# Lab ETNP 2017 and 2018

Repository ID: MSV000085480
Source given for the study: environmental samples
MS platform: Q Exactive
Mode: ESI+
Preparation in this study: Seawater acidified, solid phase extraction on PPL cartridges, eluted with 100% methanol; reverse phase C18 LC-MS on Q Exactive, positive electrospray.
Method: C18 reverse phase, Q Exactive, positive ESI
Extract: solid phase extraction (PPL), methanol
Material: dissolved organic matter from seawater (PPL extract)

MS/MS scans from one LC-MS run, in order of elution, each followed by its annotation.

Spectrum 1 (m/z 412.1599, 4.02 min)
{mz[101.060] = 180 [C5H9O2+], mz[161.045] = 1000 [C6H9O5+], mz[241.122] = 136 [C16H17O2+ loss of C3H9NO7], mz[257.117] = 136 [C16H17O3+ loss of C3H9NO6], mz[271.097] = 165 [C16H15O4+ loss of C3H11NO5], mz[285.112] = 181 [C17H17O4+ loss of C2H9NO5], mz[299.091] = 139 [C17H15O5+ loss of C2H11NO4], mz[303.123] = 160 [C17H19O5+ loss of C2H7NO4], mz[313.107] = 203 [C18H17O5+ loss of CH9NO4], mz[313.143] = 195, mz[317.103] = 156 [C17H17O6+ loss of C2H9NO3], mz[331.118] = 382 [C18H19O6+ loss of CH7NO3], mz[331.154] = 206, mz[334.129] = 130 [C17H20NO6+ loss of C2H6O3], mz[335.114] = 141 [C17H19O7+ loss of C2H7NO2], mz[341.139] = 179, mz[349.129] = 331 [C18H21O7+ loss of CH5NO2], mz[359.112] = 334 [C19H19O7+ loss of 2 H2O + NH3], mz[359.150] = 280, mz[362.125] = 126, mz[376.142] = 140, mz[377.123] = 651 [C19H21O8+ loss of H2O + NH3], mz[377.161] = 359, mz[380.132] = 149 [C18H22NO8+ loss of CH4O], mz[394.150] = 229 [C19H24NO8+ loss of H2O], mz[395.131] = 499, mz[395.171] = 127, mz[412.160] = 235 [precursor]}
Result: Composition C19H26NO9+; not identified further.

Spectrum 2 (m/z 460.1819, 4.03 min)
{mz[229.086] = 332 [C14H13O3+], mz[231.102] = 365 [C14H15O3+], mz[243.101] = 380 [C15H15O3+], mz[255.102] = 393, mz[257.117] = 333, mz[259.096] = 438, mz[273.112] = 418, mz[287.092] = 382, mz[287.128] = 360 [C17H19O4+ loss of C3H11NO7], mz[301.106] = 549 [C17H17O5+ loss of C3H13NO6], mz[305.102] = 357, mz[315.122] = 464 [C18H19O5+ loss of C2H11NO6], mz[319.118] = 477 [C17H19O6+ loss of C3H11NO5], mz[329.101] = 451 [C18H17O6+ loss of C2H13NO5], mz[333.134] = 376 [C18H21O6+ loss of C2H9NO5], mz[343.118] = 531 [C19H19O6+ loss of CH11NO5], mz[347.113] = 687 [C18H19O7+ loss of C2H11NO4], mz[361.129] = 815 [C19H21O7+ loss of CH9NO4], mz[365.124] = 654 [C18H21O8+ loss of C2H9NO3], mz[375.106] = 358 [C19H19O8+ loss of CH11NO3], mz[379.092] = 362, mz[379.141] = 930 [C19H23O8+ loss of CH7NO3], mz[389.121] = 536 [C20H21O8+ loss of H9NO3], mz[393.117] = 386 [C19H21O9+ loss of CH9NO2], mz[397.153] = 484, mz[407.134] = 1000 [C20H23O9+ loss of 2 H2O + NH3], mz[425.148] = 969, mz[442.117] = 543}
Result: C20H30NO11+; most likely C20H26O11 as [M+NH4]+. No structure assigned.

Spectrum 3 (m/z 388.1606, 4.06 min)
{mz[201.091] = 201 [C13H13O2+ loss of C4H13NO7], mz[203.107] = 189 [C13H15O2+ loss of C4H11NO7], mz[215.107] = 209 [C14H15O2+ loss of C3H11NO7], mz[219.102] = 233 [C13H15O3+ loss of C4H11NO6], mz[229.087] = 237 [C14H13O3+ loss of C3H13NO6], mz[243.102] = 201 [C15H15O3+ loss of C2H11NO6], mz[247.096] = 322 [C14H15O4+ loss of C3H11NO5], mz[261.112] = 336 [C15H17O4+ loss of C2H9NO5], mz[265.107] = 264 [C14H17O5+ loss of C3H9NO4], mz[275.092] = 374 [C15H15O5+ loss of C2H11NO4], mz[275.128] = 221 [C16H19O4+ loss of CH7NO5], mz[279.123] = 224 [C15H19O5+ loss of C2H7NO4], mz[289.107] = 442 [C16H17O5+ loss of CH9NO4], mz[289.143] = 269, mz[293.102] = 432 [C15H17O6+ loss of C2H9NO3], mz[307.117] = 668 [C16H19O6+ loss of CH7NO3], mz[311.112] = 216 [C15H19O7+ loss of C2H7NO2], mz[317.102] = 226 [C17H17O6+ loss of H9NO3], mz[317.139] = 236, mz[321.098] = 234 [C16H17O7+ loss of CH9NO2], mz[325.127] = 477 [C16H21O7+ loss of CH5NO2], mz[335.112] = 756 [C17H19O7+ loss of 2 H2O + NH3], mz[335.149] = 410, mz[339.108] = 192 [C16H19O8+ loss of CH7NO], mz[353.123] = 1000 [C17H21O8+ loss of H2O + NH3], mz[353.160] = 350, mz[371.133] = 461 [C17H23O9+ loss of NH3], mz[388.164] = 202 [precursor]}
Result: C17H26NO9+; most likely C17H22O9 as [M+NH4]+. No structure assigned. Class: Prenol lipids.

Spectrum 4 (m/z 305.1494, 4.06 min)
{mz[109.065] = 13, mz[119.086] = 13, mz[121.065] = 15, mz[136.112] = 14, mz[143.086] = 17, mz[145.101] = 15, mz[157.102] = 21 [C12H13+ loss of C4H8N2O4], mz[159.081] = 18, mz[173.096] = 16, mz[185.096] = 21 [C13H13O+ loss of C3H8N2O3], mz[189.090] = 14, mz[199.112] = 21 [C14H15O+ loss of C2H6N2O3], mz[200.107] = 16, mz[217.097] = 47 [C12H13N2O2+ loss of C4H8O2], mz[228.102] = 24 [C14H14NO2+ loss of C2H7NO2], mz[231.103] = 17, mz[232.097] = 57 [C13H14NO3+ loss of C3H7NO], mz[232.132] = 15, mz[245.128] = 73 [C14H17N2O2+ loss of C2H4O2], mz[259.142] = 34, mz[260.128] = 169 [C15H18NO3+ loss of CH3NO], mz[261.160] = 77 [C15H21N2O2+ loss of CO2], mz[273.087] = 15, mz[273.123] = 32 [C15H17N2O3+ loss of CH4O], mz[287.102] = 17, mz[287.139] = 491 [C16H19N2O3+ loss of H2O], mz[288.123] = 17, mz[305.150] = 1000 [precursor]}
Result: C16H21N2O4+; most likely C16H20N2O4 as [M+H]+. No structure assigned.

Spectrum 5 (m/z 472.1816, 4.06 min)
{mz[111.044] = 189 [C6H7O2+], mz[227.107] = 241 [C15H15O2+], mz[255.101] = 197 [C16H15O3+], mz[257.116] = 237 [C16H17O3+], mz[271.097] = 249, mz[285.112] = 262, mz[299.127] = 240 [C18H19O4+ loss of C3H11NO7], mz[313.107] = 335 [C18H17O5+ loss of C3H13NO6], mz[327.123] = 329 [C19H19O5+ loss of C2H11NO6], mz[331.118] = 392 [C18H19O6+ loss of C3H11NO5], mz[341.102] = 193 [C19H17O6+ loss of C2H13NO5], mz[345.133] = 319 [C19H21O6+ loss of C2H9NO5], mz[359.113] = 381 [C19H19O7+ loss of C2H11NO4], mz[363.144] = 187 [C19H23O7+ loss of C2H7NO4], mz[373.128] = 537 [C20H21O7+ loss of CH9NO4], mz[377.124] = 373 [C19H21O8+ loss of C2H9NO3], mz[387.104] = 198, mz[391.100] = 188, mz[391.140] = 549 [C20H23O8+ loss of CH7NO3], mz[401.118] = 318, mz[405.121] = 299, mz[409.154] = 394, mz[419.132] = 601, mz[423.131] = 212, mz[437.145] = 1000 [C21H25O10+ loss of H2O + NH3], mz[447.345] = 213, mz[455.159] = 278, mz[472.179] = 294 [precursor]}
Result: C21H30NO11+; most likely C21H26O11 as [M+NH4]+. No structure assigned.

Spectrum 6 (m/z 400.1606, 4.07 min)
{mz[215.107] = 196 [C14H15O2+ loss of C4H11NO7], mz[217.087] = 169 [C13H13O3+ loss of C5H13NO6], mz[229.122] = 185 [C15H17O2+ loss of C3H9NO7], mz[231.102] = 219 [C14H15O3+ loss of C4H11NO6], mz[241.086] = 183 [C15H13O3+ loss of C3H13NO6], mz[245.117] = 191 [C15H17O3+ loss of C3H9NO6], mz[257.117] = 174 [C16H17O3+ loss of C2H9NO6], mz[259.097] = 263 [C15H15O4+ loss of C3H11NO5], mz[273.112] = 344 [C16H17O4+ loss of C2H9NO5], mz[277.107] = 210 [C15H17O5+ loss of C3H9NO4], mz[287.091] = 215 [C16H15O5+ loss of C2H11NO4], mz[287.128] = 172 [C17H19O4+ loss of CH7NO5], mz[291.122] = 239 [C16H19O5+ loss of C2H7NO4], mz[301.107] = 399 [C17H17O5+ loss of CH9NO4], mz[301.143] = 243, mz[305.102] = 284 [C16H17O6+ loss of C2H9NO3], mz[319.117] = 606 [C17H19O6+ loss of CH7NO3], mz[319.154] = 251, mz[323.113] = 194 [C16H19O7+ loss of C2H7NO2], mz[329.101] = 210 [C18H17O6+ loss of H9NO3], mz[329.139] = 232, mz[333.097] = 182 [C17H17O7+ loss of CH9NO2], mz[337.128] = 481 [C17H21O7+ loss of CH5NO2], mz[347.112] = 655 [C18H19O7+ loss of 2 H2O + NH3], mz[347.150] = 455, mz[365.123] = 1000 [C18H21O8+ loss of H2O + NH3], mz[365.161] = 376, mz[383.131] = 624}
Result: C18H26NO9+; most likely C18H22O9 as [M+NH4]+. No structure assigned.

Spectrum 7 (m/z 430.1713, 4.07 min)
{mz[201.092] = 198 [C13H13O2+], mz[215.107] = 186 [C14H15O2+], mz[227.107] = 200 [C15H15O2+], mz[243.102] = 268, mz[245.117] = 181 [C15H17O3+ loss of C4H11NO7], mz[257.117] = 210 [C16H17O3+ loss of C3H11NO7], mz[261.112] = 203 [C15H17O4+ loss of C4H11NO6], mz[271.097] = 244 [C16H15O4+ loss of C3H13NO6], mz[275.125] = 186, mz[285.112] = 230 [C17H17O4+ loss of C2H11NO6], mz[289.107] = 303 [C16H17O5+ loss of C3H11NO5], mz[303.122] = 384 [C17H19O5+ loss of C2H9NO5], mz[313.106] = 181 [C18H17O5+ loss of CH11NO5], mz[317.102] = 339 [C17H17O6+ loss of C2H11NO4], mz[317.139] = 187 [C18H21O5+ loss of CH7NO5], mz[321.133] = 212 [C17H21O6+ loss of C2H7NO4], mz[331.117] = 467 [C18H19O6+ loss of CH9NO4], mz[331.155] = 256, mz[335.112] = 340 [C17H19O7+ loss of C2H9NO3], mz[349.128] = 701 [C18H21O7+ loss of CH7NO3], mz[359.112] = 297 [C19H19O7+ loss of H9NO3], mz[359.150] = 227, mz[363.108] = 207 [C18H19O8+ loss of CH9NO2], mz[367.141] = 390, mz[377.123] = 674 [C19H21O8+ loss of 2 H2O + NH3], mz[377.161] = 348, mz[395.133] = 1000 [C19H23O9+ loss of H2O + NH3], mz[413.143] = 365 [C19H25O10+ loss of NH3]}
Result: C19H28NO10+; most likely C19H24O10 as [M+NH4]+. No structure assigned.

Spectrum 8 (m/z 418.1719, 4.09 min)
{mz[109.065] = 227 [C7H9O+], mz[149.060] = 229 [C9H9O2+], mz[215.107] = 227 [C14H15O2+], mz[217.086] = 319 [C13H13O3+], mz[231.101] = 362, mz[259.097] = 360 [C15H15O4+ loss of C3H13NO6], mz[263.092] = 266, mz[273.112] = 275 [C16H17O4+ loss of C2H11NO6], mz[277.107] = 465 [C15H17O5+ loss of C3H11NO5], mz[287.091] = 340 [C16H15O5+ loss of C2H13NO5], mz[291.086] = 227 [C15H15O6+ loss of C3H13NO4], mz[291.122] = 365 [C16H19O5+ loss of C2H9NO5], mz[301.107] = 287 [C17H17O5+ loss of CH11NO5], mz[305.102] = 576 [C16H17O6+ loss of C2H11NO4], mz[309.096] = 228 [C15H17O7+ loss of C3H11NO3], mz[309.134] = 229 [C16H21O6+ loss of C2H7NO4], mz[319.118] = 591 [C17H19O6+ loss of CH9NO4], mz[323.112] = 482 [C16H19O7+ loss of C2H9NO3], mz[333.096] = 307 [C17H17O7+ loss of CH11NO3], mz[337.128] = 715 [C17H21O7+ loss of CH7NO3], mz[347.112] = 426 [C18H19O7+ loss of H9NO3], mz[351.107] = 421 [C17H19O8+ loss of CH9NO2], mz[355.139] = 489 [C17H23O8+ loss of CH5NO2], mz[365.123] = 1000 [C18H21O8+ loss of 2 H2O + NH3], mz[365.161] = 283, mz[383.133] = 993 [C18H23O9+ loss of H2O + NH3], mz[401.143] = 292 [C18H25O10+ loss of NH3], mz[418.172] = 237 [precursor]}
Result: C18H28NO10+; most likely C18H24O10 as [M+NH4]+. No structure assigned.

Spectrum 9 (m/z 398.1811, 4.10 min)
{mz[148.112] = 205, mz[213.091] = 220 [C14H13O2+ loss of C5H15NO6], mz[215.107] = 203 [C14H15O2+ loss of C5H13NO6], mz[257.117] = 239 [C16H17O3+ loss of C3H11NO5], mz[271.098] = 219 [C16H15O4+ loss of C3H13NO4], mz[271.132] = 271 [C17H19O3+ loss of C2H9NO5], mz[285.112] = 221 [C17H17O4+ loss of C2H11NO4], mz[289.107] = 268 [C16H17O5+ loss of C3H11NO3], mz[299.127] = 411 [C18H19O4+ loss of CH9NO4], mz[303.123] = 227 [C17H19O5+ loss of C2H9NO3], mz[317.102] = 335 [C17H17O6+ loss of C2H11NO2], mz[317.138] = 636 [C18H21O5+ loss of CH7NO3], mz[320.114] = 292 [C16H18NO6+ loss of C3H10O2], mz[327.122] = 237 [C19H19O5+ loss of H9NO3], mz[334.131] = 236, mz[335.113] = 418 [C17H19O7+ loss of C2H9NO], mz[335.150] = 338 [C18H23O6+ loss of CH5NO2], mz[345.096] = 281, mz[345.134] = 700 [C19H21O6+ loss of 2 H2O + NH3], mz[345.171] = 203, mz[348.107] = 256, mz[363.107] = 681, mz[363.145] = 1000 [C19H23O7+ loss of H2O + NH3], mz[366.115] = 292, mz[380.131] = 455, mz[381.118] = 414, mz[381.156] = 761 [C19H25O8+ loss of NH3], mz[398.183] = 430 [precursor]}
Result: Composition C19H28NO8+; not identified further.

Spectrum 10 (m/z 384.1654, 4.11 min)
{mz[201.091] = 146 [C13H13O2+ loss of C5H13NO6], mz[215.107] = 217 [C14H15O2+ loss of C4H11NO6], mz[229.087] = 145, mz[229.123] = 160 [C15H17O2+ loss of C3H9NO6], mz[243.102] = 186 [C15H15O3+ loss of C3H11NO5], mz[257.117] = 250 [C16H17O3+ loss of C2H9NO5], mz[259.132] = 149 [C16H19O3+ loss of C2H7NO5], mz[261.112] = 200 [C15H17O4+ loss of C3H9NO4], mz[271.097] = 186 [C16H15O4+ loss of C2H11NO4], mz[275.128] = 213 [C16H19O4+ loss of C2H7NO4], mz[285.112] = 339 [C17H17O4+ loss of CH9NO4], mz[285.148] = 183, mz[289.108] = 193 [C16H17O5+ loss of C2H9NO3], mz[303.123] = 534 [C17H19O5+ loss of CH7NO3], mz[303.160] = 154, mz[313.107] = 175 [C18H17O5+ loss of H9NO3], mz[320.115] = 151, mz[321.133] = 449 [C17H21O6+ loss of CH5NO2], mz[331.117] = 520 [C18H19O6+ loss of 2 H2O + NH3], mz[331.155] = 257, mz[349.091] = 162, mz[349.129] = 1000 [C18H21O7+ loss of H2O + NH3], mz[349.165] = 266, mz[352.138] = 178 [C17H22NO7+ loss of CH4O], mz[366.112] = 166, mz[366.157] = 252, mz[367.139] = 753 [C18H23O8+ loss of NH3], mz[384.167] = 420 [precursor]}
Result: C18H26NO8+; most likely C18H22O8 as [M+NH4]+. No structure assigned.

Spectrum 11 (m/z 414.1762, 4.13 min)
{mz[227.108] = 182 [C15H15O2+ loss of C4H13NO7], mz[231.102] = 178 [C14H15O3+ loss of C5H13NO6], mz[245.117] = 191 [C15H17O3+ loss of C4H11NO6], mz[255.102] = 188 [C16H15O3+ loss of C3H13NO6], mz[259.097] = 196, mz[273.112] = 339 [C16H17O4+ loss of C3H11NO5], mz[287.128] = 329 [C17H19O4+ loss of C2H9NO5], mz[301.107] = 257 [C17H17O5+ loss of C2H11NO4], mz[305.102] = 171 [C16H17O6+ loss of C3H11NO3], mz[315.122] = 424 [C18H19O5+ loss of CH9NO4], mz[319.118] = 286 [C17H19O6+ loss of C2H9NO3], mz[333.097] = 216 [C17H17O7+ loss of C2H11NO2], mz[333.133] = 536 [C18H21O6+ loss of CH7NO3], mz[337.129] = 172 [C17H21O7+ loss of C2H7NO2], mz[343.117] = 234 [C19H19O6+ loss of H9NO3], mz[343.154] = 175, mz[347.113] = 189 [C18H19O7+ loss of CH9NO2], mz[351.107] = 284 [C17H19O8+ loss of C2H9NO], mz[351.145] = 358 [C18H23O7+ loss of CH5NO2], mz[361.091] = 190, mz[361.128] = 712 [C19H21O7+ loss of 2 H2O + NH3], mz[361.166] = 208, mz[365.125] = 171 [C18H21O8+ loss of CH7NO], mz[379.101] = 411, mz[379.139] = 1000 [C19H23O8+ loss of H2O + NH3], mz[379.177] = 172, mz[397.152] = 523, mz[414.177] = 269 [precursor]}
Result: C19H28NO9+; most likely C19H24O9 as [M+NH4]+. No structure assigned.

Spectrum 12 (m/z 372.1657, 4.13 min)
{mz[83.086] = 39, mz[96.081] = 191, mz[100.112] = 1000, mz[114.091] = 412, mz[117.139] = 48, mz[129.091] = 153 [C7H13O2+], mz[139.086] = 24, mz[146.118] = 25, mz[178.123] = 40, mz[180.138] = 30, mz[206.118] = 189 [C12H16NO2+ loss of C5H10O6], mz[209.165] = 327, mz[224.128] = 232 [C12H18NO3+ loss of C5H8O5], mz[227.176] = 158, mz[228.160] = 59 [C12H22NO3+ loss of C5H4O5], mz[231.102] = 26, mz[245.117] = 25, mz[256.154] = 134 [C13H22NO4+ loss of C4H4O4], mz[259.100] = 26, mz[273.116] = 34, mz[291.127] = 60, mz[309.138] = 35, mz[319.122] = 54, mz[322.248] = 30, mz[337.133] = 89, mz[340.265] = 37, mz[354.275] = 53, mz[355.145] = 53}
Result: Composition C17H26NO8+; not identified further.

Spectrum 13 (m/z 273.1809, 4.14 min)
{mz[96.081] = 572 [C6H10N+ loss of C7H15NO4], mz[97.065] = 33, mz[100.076] = 120 [C5H10NO+ loss of C8H15NO3], mz[111.044] = 98 [C6H7O2+ loss of C7H18N2O2], mz[114.091] = 1000 [C6H12NO+ loss of C7H13NO3], mz[128.070] = 170 [C6H10NO2+ loss of C7H15NO2], mz[129.091] = 389 [C7H13O2+ loss of C6H12N2O2], mz[146.117] = 136 [C7H16NO2+ loss of C6H9NO2], mz[178.122] = 150 [C11H16NO+ loss of C2H9NO3], mz[180.138] = 79 [C11H18NO+ loss of C2H7NO3], mz[206.117] = 471 [C12H16NO2+ loss of CH9NO2], mz[224.128] = 679 [C12H18NO3+ loss of CH7NO], mz[228.159] = 365 [C12H22NO3+ loss of CH3NO], mz[242.138] = 22, mz[256.154] = 660 [C13H22NO4+ loss of NH3], mz[273.180] = 138 [precursor]}
Result: C13H25N2O4+; most likely C13H24N2O4 as [M+H]+. No structure assigned. Class: Fatty Acyls.
Possible structures for C13H24N2O4 [M+H]+ (probability): COC(=O)CCCCCNC(=O)CCCCC(N)=O (in silico): 0.19 | not listed: 0.81

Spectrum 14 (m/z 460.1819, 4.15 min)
{mz[229.086] = 361 [C14H13O3+], mz[231.101] = 287 [C14H15O3+], mz[243.100] = 283, mz[259.095] = 292, mz[273.112] = 355, mz[283.096] = 301 [C17H15O4+ loss of C3H15NO7], mz[287.091] = 355, mz[287.128] = 296 [C17H19O4+ loss of C3H11NO7], mz[301.107] = 590 [C17H17O5+ loss of C3H13NO6], mz[305.102] = 324, mz[315.086] = 296 [C17H15O6+ loss of C3H15NO5], mz[315.122] = 329 [C18H19O5+ loss of C2H11NO6], mz[319.117] = 534 [C17H19O6+ loss of C3H11NO5], mz[329.102] = 523 [C18H17O6+ loss of C2H13NO5], mz[333.096] = 291 [C17H17O7+ loss of C3H13NO4], mz[333.133] = 390 [C18H21O6+ loss of C2H9NO5], mz[343.118] = 354 [C19H19O6+ loss of CH11NO5], mz[347.113] = 669 [C18H19O7+ loss of C2H11NO4], mz[361.128] = 864 [C19H21O7+ loss of CH9NO4], mz[365.124] = 562 [C18H21O8+ loss of C2H9NO3], mz[375.106] = 414, mz[379.141] = 677 [C19H23O8+ loss of CH7NO3], mz[389.121] = 494 [C20H21O8+ loss of H9NO3], mz[393.119] = 416 [C19H21O9+ loss of CH9NO2], mz[397.157] = 389, mz[407.133] = 1000 [C20H23O9+ loss of 2 H2O + NH3], mz[425.148] = 917, mz[443.158] = 309}
Result: Composition C20H30NO11+; not identified further.

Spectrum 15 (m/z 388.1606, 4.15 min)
{mz[201.091] = 236 [C13H13O2+ loss of C4H13NO7], mz[205.086] = 208 [C12H13O3+ loss of C5H13NO6], mz[215.107] = 199 [C14H15O2+ loss of C3H11NO7], mz[219.102] = 251 [C13H15O3+ loss of C4H11NO6], mz[229.086] = 291 [C14H13O3+ loss of C3H13NO6], mz[231.102] = 198 [C14H15O3+ loss of C3H11NO6], mz[247.097] = 351 [C14H15O4+ loss of C3H11NO5], mz[261.112] = 404 [C15H17O4+ loss of C2H9NO5], mz[265.107] = 211 [C14H17O5+ loss of C3H9NO4], mz[275.092] = 361 [C15H15O5+ loss of C2H11NO4], mz[275.127] = 209 [C16H19O4+ loss of CH7NO5], mz[279.123] = 258 [C15H19O5+ loss of C2H7NO4], mz[289.107] = 464 [C16H17O5+ loss of CH9NO4], mz[289.143] = 235, mz[293.102] = 419 [C15H17O6+ loss of C2H9NO3], mz[307.117] = 855 [C16H19O6+ loss of CH7NO3], mz[311.112] = 300 [C15H19O7+ loss of C2H7NO2], mz[317.102] = 261 [C17H17O6+ loss of H9NO3], mz[317.138] = 199, mz[321.097] = 241 [C16H17O7+ loss of CH9NO2], mz[325.128] = 536 [C16H21O7+ loss of CH5NO2], mz[335.112] = 703 [C17H19O7+ loss of 2 H2O + NH3], mz[335.149] = 363, mz[339.107] = 230 [C16H19O8+ loss of CH7NO], mz[353.123] = 1000 [C17H21O8+ loss of H2O + NH3], mz[353.160] = 258, mz[371.132] = 536 [C17H23O9+ loss of NH3], mz[388.163] = 199 [precursor]}
Result: C17H26NO9+; most likely C17H22O9 as [M+NH4]+. No structure assigned. Class: Prenol lipids.

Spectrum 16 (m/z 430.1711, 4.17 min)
{mz[201.091] = 220 [C13H13O2+], mz[215.107] = 225 [C14H15O2+], mz[227.107] = 221 [C15H15O2+], mz[229.122] = 212 [C15H17O2+], mz[243.101] = 252, mz[245.117] = 204 [C15H17O3+ loss of C4H11NO7], mz[257.117] = 226 [C16H17O3+ loss of C3H11NO7], mz[271.097] = 302 [C16H15O4+ loss of C3H13NO6], mz[285.112] = 241 [C17H17O4+ loss of C2H11NO6], mz[287.128] = 202 [C17H19O4+ loss of C2H9NO6], mz[289.107] = 352 [C16H17O5+ loss of C3H11NO5], mz[303.122] = 392 [C17H19O5+ loss of C2H9NO5], mz[313.107] = 217 [C18H17O5+ loss of CH11NO5], mz[317.102] = 394 [C17H17O6+ loss of C2H11NO4], mz[321.133] = 241 [C17H21O6+ loss of C2H7NO4], mz[331.117] = 508 [C18H19O6+ loss of CH9NO4], mz[331.154] = 259, mz[335.112] = 373 [C17H19O7+ loss of C2H9NO3], mz[349.128] = 701 [C18H21O7+ loss of CH7NO3], mz[359.112] = 302 [C19H19O7+ loss of H9NO3], mz[359.150] = 241, mz[363.108] = 246 [C18H19O8+ loss of CH9NO2], mz[367.139] = 384 [C18H23O8+ loss of CH5NO2], mz[377.122] = 620 [C19H21O8+ loss of 2 H2O + NH3], mz[377.161] = 329, mz[395.134] = 1000 [C19H23O9+ loss of H2O + NH3], mz[395.172] = 265, mz[413.143] = 391 [C19H25O10+ loss of NH3]}
Result: C19H28NO10+; most likely C19H24O10 as [M+NH4]+. No structure assigned.

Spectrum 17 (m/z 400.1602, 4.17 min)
{mz[94.065] = 177, mz[145.101] = 187 [C11H13+], mz[215.107] = 185 [C14H15O2+ loss of C4H11NO7], mz[227.107] = 199 [C15H15O2+ loss of C3H11NO7], mz[229.122] = 178 [C15H17O2+ loss of C3H9NO7], mz[231.101] = 223 [C14H15O3+ loss of C4H11NO6], mz[259.096] = 231 [C15H15O4+ loss of C3H11NO5], mz[273.112] = 323 [C16H17O4+ loss of C2H9NO5], mz[275.128] = 176 [C16H19O4+ loss of C2H7NO5], mz[287.091] = 274 [C16H15O5+ loss of C2H11NO4], mz[287.128] = 181 [C17H19O4+ loss of CH7NO5], mz[291.122] = 259 [C16H19O5+ loss of C2H7NO4], mz[301.107] = 328 [C17H17O5+ loss of CH9NO4], mz[301.143] = 313, mz[305.102] = 256 [C16H17O6+ loss of C2H9NO3], mz[319.118] = 706 [C17H19O6+ loss of CH7NO3], mz[319.154] = 262, mz[323.113] = 192 [C16H19O7+ loss of C2H7NO2], mz[329.101] = 192 [C18H17O6+ loss of H9NO3], mz[329.138] = 233, mz[333.096] = 204 [C17H17O7+ loss of CH9NO2], mz[337.128] = 576 [C17H21O7+ loss of CH5NO2], mz[347.113] = 600 [C18H19O7+ loss of 2 H2O + NH3], mz[347.150] = 479, mz[365.123] = 1000 [C18H21O8+ loss of H2O + NH3], mz[365.161] = 461, mz[382.274] = 566, mz[383.132] = 579 [C18H23O9+ loss of NH3]}
Result: C18H26NO9+; most likely C18H22O9 as [M+NH4]+. No structure assigned.

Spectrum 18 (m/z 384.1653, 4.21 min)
{mz[201.091] = 142 [C13H13O2+ loss of C5H13NO6], mz[215.107] = 221 [C14H15O2+ loss of C4H11NO6], mz[229.122] = 192 [C15H17O2+ loss of C3H9NO6], mz[243.101] = 218 [C15H15O3+ loss of C3H11NO5], mz[257.117] = 257 [C16H17O3+ loss of C2H9NO5], mz[261.112] = 173 [C15H17O4+ loss of C3H9NO4], mz[271.097] = 188 [C16H15O4+ loss of C2H11NO4], mz[275.128] = 241 [C16H19O4+ loss of C2H7NO4], mz[285.112] = 287 [C17H17O4+ loss of CH9NO4], mz[285.148] = 180, mz[289.107] = 211 [C16H17O5+ loss of C2H9NO3], mz[303.123] = 574 [C17H19O5+ loss of CH7NO3], mz[303.159] = 163, mz[313.107] = 171 [C18H17O5+ loss of H9NO3], mz[320.115] = 147, mz[321.134] = 464 [C17H21O6+ loss of CH5NO2], mz[331.117] = 521 [C18H19O6+ loss of 2 H2O + NH3], mz[331.154] = 253, mz[334.129] = 157 [C17H20NO6+ loss of CH6O2], mz[349.091] = 149, mz[349.129] = 1000 [C18H21O7+ loss of H2O + NH3], mz[349.166] = 314, mz[352.143] = 170, mz[366.112] = 164, mz[366.157] = 236, mz[367.139] = 790 [C18H23O8+ loss of NH3], mz[367.176] = 161, mz[384.166] = 352 [precursor]}
Result: C18H26NO8+; most likely C18H22O8 as [M+NH4]+. No structure assigned.

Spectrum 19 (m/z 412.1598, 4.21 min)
{mz[95.049] = 345 [C6H7O+], mz[127.075] = 279 [C7H11O2+], mz[141.055] = 307 [C7H9O3+], mz[155.070] = 774 [C8H11O3+], mz[227.107] = 248 [C15H15O2+ loss of C4H11NO7], mz[243.102] = 270 [C15H15O3+ loss of C4H11NO6], mz[257.117] = 277 [C16H17O3+ loss of C3H9NO6], mz[271.097] = 258 [C16H15O4+ loss of C3H11NO5], mz[285.112] = 381 [C17H17O4+ loss of C2H9NO5], mz[289.107] = 248 [C16H17O5+ loss of C3H9NO4], mz[299.092] = 260 [C17H15O5+ loss of C2H11NO4], mz[299.128] = 309 [C18H19O4+ loss of CH7NO5], mz[303.123] = 344 [C17H19O5+ loss of C2H7NO4], mz[313.107] = 347 [C18H17O5+ loss of CH9NO4], mz[313.144] = 403, mz[317.103] = 341 [C17H17O6+ loss of C2H9NO3], mz[331.118] = 692 [C18H19O6+ loss of CH7NO3], mz[331.155] = 465, mz[341.139] = 321, mz[349.129] = 673 [C18H21O7+ loss of CH5NO2], mz[359.112] = 603 [C19H19O7+ loss of 2 H2O + NH3], mz[359.150] = 748, mz[377.124] = 1000 [C19H21O8+ loss of H2O + NH3], mz[377.160] = 704, mz[380.135] = 248 [C18H22NO8+ loss of CH4O], mz[394.150] = 470 [C19H24NO8+ loss of H2O], mz[395.129] = 751, mz[395.173] = 363}
Result: Composition C19H26NO9+; not identified further.

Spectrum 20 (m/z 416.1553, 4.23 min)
{mz[215.107] = 264 [C14H15O2+], mz[231.102] = 294 [C14H15O3+ loss of C4H11NO7], mz[243.102] = 267 [C15H15O3+ loss of C3H11NO7], mz[247.097] = 267 [C14H15O4+ loss of C4H11NO6], mz[257.117] = 323 [C16H17O3+ loss of C2H9NO7], mz[261.112] = 282 [C15H17O4+ loss of C3H9NO6], mz[275.092] = 314 [C15H15O5+ loss of C3H11NO5], mz[285.112] = 248 [C17H17O4+ loss of CH9NO6], mz[289.106] = 355 [C16H17O5+ loss of C2H9NO5], mz[303.086] = 319 [C16H15O6+ loss of C2H11NO4], mz[303.122] = 389 [C17H19O5+ loss of CH7NO5], mz[307.117] = 336 [C16H19O6+ loss of C2H7NO4], mz[317.101] = 390 [C17H17O6+ loss of CH9NO4], mz[317.138] = 500, mz[321.096] = 417 [C16H17O7+ loss of C2H9NO3], mz[321.133] = 289 [C17H21O6+ loss of CH5NO4], mz[331.117] = 234, mz[335.111] = 687 [C17H19O7+ loss of CH7NO3], mz[335.149] = 489, mz[345.133] = 435, mz[349.092] = 268 [C17H17O8+ loss of CH9NO2], mz[353.123] = 522 [C17H21O8+ loss of CH5NO2], mz[363.106] = 545 [C18H19O8+ loss of 2 H2O + NH3], mz[363.144] = 738, mz[367.101] = 252, mz[381.117] = 1000 [C18H21O9+ loss of H2O + NH3], mz[381.155] = 619, mz[399.122] = 406}
Result: C18H26NO10+; most likely C18H22O10 as [M+NH4]+. No structure assigned.
